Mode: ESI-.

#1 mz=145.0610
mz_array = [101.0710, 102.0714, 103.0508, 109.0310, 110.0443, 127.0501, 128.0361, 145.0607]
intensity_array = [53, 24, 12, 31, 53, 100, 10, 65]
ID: C5H9N2O3-; most likely C5H10N2O3 as [M-H]-. No structure assigned. Estimated probability 0.98. Retention 1.0 min. Collision energy 9.
Chance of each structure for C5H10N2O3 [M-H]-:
  Isoglutamine, NC(=O)C(N)CCC(=O)O, p=13%
  Glutamine, NC(=O)CCC(N)C(=O)O, p=8%
  something else, p=79%
Peaks:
  101.0710 C4H9N2O- (CO2 lost)
  103.0508 C3H7N2O2- (C2H2O lost)
  127.0501 C5H7N2O2- (H2O lost)
  145.0607 C5H9N2O3- (precursor)

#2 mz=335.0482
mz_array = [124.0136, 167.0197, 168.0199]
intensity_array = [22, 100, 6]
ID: Composition C10H7N8O6-; not identified further. Estimated probability 0.97. Retention 1.5 min. Collision energy 24.
Peaks:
  124.0136 C4H2N3O2-
  167.0197 C5H3N4O3-

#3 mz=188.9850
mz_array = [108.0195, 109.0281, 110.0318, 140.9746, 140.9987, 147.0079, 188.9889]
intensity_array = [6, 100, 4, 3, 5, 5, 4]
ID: C6H5O5S-; most likely C6H6O5S as [M-H]-. No structure assigned. Class: Organic sulfuric acids and derivatives. Estimated probability 0.95. Retention 13.0 min. Collision energy 13.
Chance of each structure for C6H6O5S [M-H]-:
  Pyrocatechol sulfate, O=S(=O)(O)Oc1ccccc1O, p=46%
  something else, p=54%
Peaks:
  109.0281 C6H5O2- (SO3 lost)

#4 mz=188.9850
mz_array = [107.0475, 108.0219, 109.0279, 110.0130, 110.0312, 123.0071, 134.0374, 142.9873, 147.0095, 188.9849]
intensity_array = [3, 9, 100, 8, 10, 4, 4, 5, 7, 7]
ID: C6H5O5S-; most likely C6H6O5S as [M-H]-. No structure assigned. Estimated probability 0.95. Retention 13.1 min. Collision energy 13.
Chance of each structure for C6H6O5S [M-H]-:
  Pyrocatechol sulfate, O=S(=O)(O)Oc1ccccc1O, p=46%
  something else, p=54%
Peaks:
  109.0279 C6H5O2- (SO3 lost)
  188.9849 C6H5O5S- (precursor)

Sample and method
Organism or sample type: Homo sapiens
MS platform: Agilent 6550 QTOF
Study design: Case-control metabolomics of follicular fluid from women undergoing IVF, comparing women with unexplained infertility to controls whose male partners had abnormal semen parameters. Samples were analysed by HILIC and reversed-phase LC-MS/MS in positive and negative modes.
Sample metadata: method: HILIC negative mode; material: follicular fluid; fertility status: Control; sample source: Follicular fluid
Title: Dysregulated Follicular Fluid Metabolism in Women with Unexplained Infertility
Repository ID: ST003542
